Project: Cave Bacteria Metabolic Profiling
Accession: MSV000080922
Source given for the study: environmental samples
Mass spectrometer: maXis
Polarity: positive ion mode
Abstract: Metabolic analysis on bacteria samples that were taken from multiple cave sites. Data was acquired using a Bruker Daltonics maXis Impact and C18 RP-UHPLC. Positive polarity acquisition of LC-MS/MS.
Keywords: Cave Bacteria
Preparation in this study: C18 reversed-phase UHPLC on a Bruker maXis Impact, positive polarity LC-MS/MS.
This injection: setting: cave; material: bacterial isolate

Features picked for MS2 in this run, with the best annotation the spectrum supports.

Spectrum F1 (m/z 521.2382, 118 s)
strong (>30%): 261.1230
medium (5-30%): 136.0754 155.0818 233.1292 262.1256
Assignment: The ion is C28H33N4O6+. Likely class: Carboxylic acids and derivatives. (p = 1.00).
Annotated peaks: 261.1230 = C14H17N2O3+ | 233.1292 = C13H17N2O2+ | 155.0818 = C7H11N2O2+ | 136.0754 = C8H10NO+

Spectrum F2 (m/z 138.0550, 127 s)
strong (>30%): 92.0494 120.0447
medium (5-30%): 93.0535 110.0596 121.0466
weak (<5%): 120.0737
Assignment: The ion is C7H8NO2+. Likely class: Benzene and substituted derivatives. (p = 1.00).
Annotated peaks: 120.0447 = C7H6NO+ loss of H2O | 110.0596 = C6H8NO+ loss of CO | 92.0494 = C6H6N+ loss of CH2O2

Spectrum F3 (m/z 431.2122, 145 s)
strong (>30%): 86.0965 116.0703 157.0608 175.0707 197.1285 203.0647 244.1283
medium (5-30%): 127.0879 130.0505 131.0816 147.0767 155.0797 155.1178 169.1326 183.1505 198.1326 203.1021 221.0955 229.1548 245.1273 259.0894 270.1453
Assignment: Ion C18H31N4O8+, likely [M+H]+ of C18H30N4O8; structure open. (p = 0.96).
Annotated peaks: 270.1453 = C12H20N3O4+ | 259.0894 = C5H15N4O8+ | 245.1273 = C9H17N4O4+ | 244.1283 = C10H18N3O4+ | 229.1548 = C11H21N2O3+ | 221.0955 = C16H13O+ | 203.1021 = C8H15N2O4+ | 197.1285 = C10H17N2O2+ | 183.1505 = C10H19N2O+ | 175.0707 = C6H11N2O4+ | 169.1326 = C9H17N2O+ | 157.0608 = C6H9N2O3+ | 155.1178 = C8H15N2O+ | 147.0767 = C5H11N2O3+ | 131.0816 = C5H11N2O2+ | 130.0505 = C5H8NO3+ | 127.0879 = C6H11N2O+ | 116.0703 = C5H10NO2+ | 86.0965 = C5H12N+

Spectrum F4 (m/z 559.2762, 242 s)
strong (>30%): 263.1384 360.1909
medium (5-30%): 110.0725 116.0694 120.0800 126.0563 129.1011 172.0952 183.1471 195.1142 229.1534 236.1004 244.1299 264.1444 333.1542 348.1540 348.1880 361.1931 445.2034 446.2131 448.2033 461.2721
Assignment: Ion C28H39N4O8+, likely [M+H]+ of C28H38N4O8; structure open. (p = 0.91).
Chance of each structure for C28H38N4O8 [M+H]+: CC(C)C(NC(=O)CCC(=O)O)C(=O)N1CCCC1C(=O)N1CCCC1C(=O)NC(Cc1ccccc1)C(=O)O (in silico), p=14% | not listed, p=86%
Annotated peaks: 461.2721 = C24H37N4O5+ loss of C4H2O3 | 448.2033 = C22H30N3O7+ | 445.2034 = C22H29N4O6+ | 360.1909 = C19H26N3O4+ | 348.1540 = C17H22N3O5+ | 263.1384 = C14H19N2O3+ | 244.1299 = C10H18N3O4+ | 229.1534 = C11H21N2O3+ | 195.1142 = C10H15N2O2+ | 129.1011 = C6H13N2O+ | 126.0563 = C6H8NO2+ | 120.0800 = C8H10N+

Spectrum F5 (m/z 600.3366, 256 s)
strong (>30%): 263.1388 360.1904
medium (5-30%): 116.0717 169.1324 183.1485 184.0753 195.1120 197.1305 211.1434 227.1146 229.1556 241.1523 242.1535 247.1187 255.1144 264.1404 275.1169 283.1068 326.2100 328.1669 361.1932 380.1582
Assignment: Ion C31H46N5O7+, likely [M+H]+ of C31H45N5O7; structure open. Likely class: Polypeptides. (p = 0.94).
Annotated peaks: 263.1388 = C14H19N2O3+ | 242.1535 = C16H20NO+ | 229.1556 = C11H21N2O3+ | 211.1434 = C11H19N2O2+ | 195.1120 = C10H15N2O2+ | 184.0753 = C12H10NO+ | 183.1485 = C10H19N2O+ | 116.0717 = C5H10NO2+

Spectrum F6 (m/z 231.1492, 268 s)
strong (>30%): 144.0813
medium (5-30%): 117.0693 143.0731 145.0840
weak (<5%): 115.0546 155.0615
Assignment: Ion C14H19N2O+, likely [M+H]+ of C14H18N2O; structure open. Likely class: Indoles and derivatives. (p = 0.97).
Chance of each structure for C14H18N2O [M+H]+: N-[2-(1H-indol-3-yl)ethyl]-2-methylpropanamide, CC(C)C(=O)NCCc1c[nH]c2ccccc12, p=7% | tryptamine-C4:0, CCCC(=O)NCCc1c[nH]c2ccccc12, p=6% | not listed, p=87%
Annotated peaks: 144.0813 = C10H10N+ loss of C4H9NO | 117.0693 = C9H9+ | 115.0546 = C9H7+

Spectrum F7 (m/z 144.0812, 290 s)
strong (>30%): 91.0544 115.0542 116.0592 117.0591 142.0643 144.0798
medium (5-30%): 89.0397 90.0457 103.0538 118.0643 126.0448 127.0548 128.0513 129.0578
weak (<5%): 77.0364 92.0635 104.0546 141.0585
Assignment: The ion is C10H10N+. Likely class: Indoles and derivatives. (p = 1.00).
Annotated peaks: 144.0798 = C10H10N+ (precursor) | 128.0513 = C9H6N+ loss of CH4 | 127.0548 = C10H7+ loss of NH3 | 115.0542 = C9H7+ loss of CH3N | 103.0538 = C8H7+ loss of C2H3N | 91.0544 = C7H7+ loss of C3H3N | 89.0397 = C7H5+ loss of C3H5N

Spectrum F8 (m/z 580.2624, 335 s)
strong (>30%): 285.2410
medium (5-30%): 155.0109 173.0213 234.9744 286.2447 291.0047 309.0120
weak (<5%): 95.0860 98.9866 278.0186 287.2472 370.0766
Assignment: The ion is C22H48NO12P2+. Likely class: Glycerophospholipids. (p = 0.91).
Annotated peaks: 285.2410 = C17H33O3+ | 173.0213 = C3H10O6P+ | 155.0109 = C3H8O5P+

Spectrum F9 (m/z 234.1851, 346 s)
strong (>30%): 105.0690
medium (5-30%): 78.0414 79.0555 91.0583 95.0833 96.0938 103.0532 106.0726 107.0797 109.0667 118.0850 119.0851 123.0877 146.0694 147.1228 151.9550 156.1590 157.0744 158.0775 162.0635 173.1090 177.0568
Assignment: The ion is C15H24NO+. (p = 0.93).
Annotated peaks: 119.0851 = C9H11+ | 109.0667 = C7H9O+ | 105.0690 = C8H9+ | 103.0532 = C8H7+ | 79.0555 = C6H7+

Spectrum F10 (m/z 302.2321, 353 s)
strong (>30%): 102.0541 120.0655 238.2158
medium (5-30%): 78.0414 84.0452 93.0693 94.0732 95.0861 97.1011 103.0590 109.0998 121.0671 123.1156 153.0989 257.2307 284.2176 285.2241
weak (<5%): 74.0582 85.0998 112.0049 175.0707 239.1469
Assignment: Ion C16H32NO4+, likely [M+H]+ of C16H31NO4; structure open. Likely class: Carboxylic acids and derivatives. (p = 0.95).
Chance of each structure for C16H31NO4 [M+H]+: Thr-C12:0, CCCCCCCCCCCC(=O)NC(C(=O)O)C(C)O, p=18% | not listed, p=82%
Annotated peaks: 238.2158 = C15H28NO+ loss of CH2O2 + H2O | 123.1156 = C9H15+ | 120.0655 = C4H10NO3+ | 109.0998 = C8H13+ | 102.0541 = C4H8NO2+ | 97.1011 = C7H13+ | 95.0861 = C7H11+ | 93.0693 = C7H9+ | 85.0998 = C6H13+ | 84.0452 = C4H6NO+ | 74.0582 = C3H8NO+

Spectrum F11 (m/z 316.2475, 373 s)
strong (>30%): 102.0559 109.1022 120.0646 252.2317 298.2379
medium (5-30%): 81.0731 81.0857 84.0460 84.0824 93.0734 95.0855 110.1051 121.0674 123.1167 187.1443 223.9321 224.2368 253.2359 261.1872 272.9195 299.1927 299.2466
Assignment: The ion is C17H34NO4+. Likely class: Carboxylic acids and derivatives. (p = 1.00).
Annotated peaks: 298.2379 = C17H32NO3+ loss of H2O | 252.2317 = C16H30NO+ loss of CH2O2 + H2O | 224.2368 = C15H30N+ loss of C2H4O4 | 123.1167 = C9H15+ | 120.0646 = C4H10NO3+ | 109.1022 = C8H13+ | 102.0559 = C4H8NO2+ | 95.0855 = C7H11+ | 84.0824 = C5H10N+ | 84.0460 = C4H6NO+

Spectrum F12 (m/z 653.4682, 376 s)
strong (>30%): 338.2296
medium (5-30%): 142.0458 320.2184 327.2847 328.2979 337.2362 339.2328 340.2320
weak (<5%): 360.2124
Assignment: Ion C34H66N2NaO8+, likely [2M+Na]+ of C17H33NO4; structure open. Likely class: Carboxylic acids and derivatives. Another ion of the same compound would help confirm this. (p = 0.92).
Annotated peaks: 340.2320 = C15H34NO7+ | 320.2184 = C17H31NNaO3+ | 142.0458 = C4H9NNaO3+

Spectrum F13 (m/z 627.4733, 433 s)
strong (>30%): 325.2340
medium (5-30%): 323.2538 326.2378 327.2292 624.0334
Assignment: The ion is C34H68NaO8+. (p = 0.93).
Annotated peaks: 323.2538 = C18H36NaO3+

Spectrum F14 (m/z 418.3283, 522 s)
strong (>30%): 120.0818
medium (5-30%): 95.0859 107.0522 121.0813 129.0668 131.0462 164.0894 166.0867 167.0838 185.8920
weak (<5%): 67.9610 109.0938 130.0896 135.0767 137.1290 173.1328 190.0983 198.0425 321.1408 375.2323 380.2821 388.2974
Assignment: Ion C26H44NO3+, likely [M+H]+ of C26H43NO3; structure open. Likely class: Carboxylic acids and derivatives. (p = 0.93).
Chance of each structure for C26H43NO3 [M+H]+: Phe-C17:0, CCCCCCCCCCCCCCCCC(=O)NC(Cc1ccccc1)C(=O)O (in silico), p=8% | not listed, p=92%
Annotated peaks: 173.1328 = C13H17+ | 167.0838 = C13H11+ | 166.0867 = C9H12NO2+ | 120.0818 = C8H10N+ | 95.0859 = C7H11+
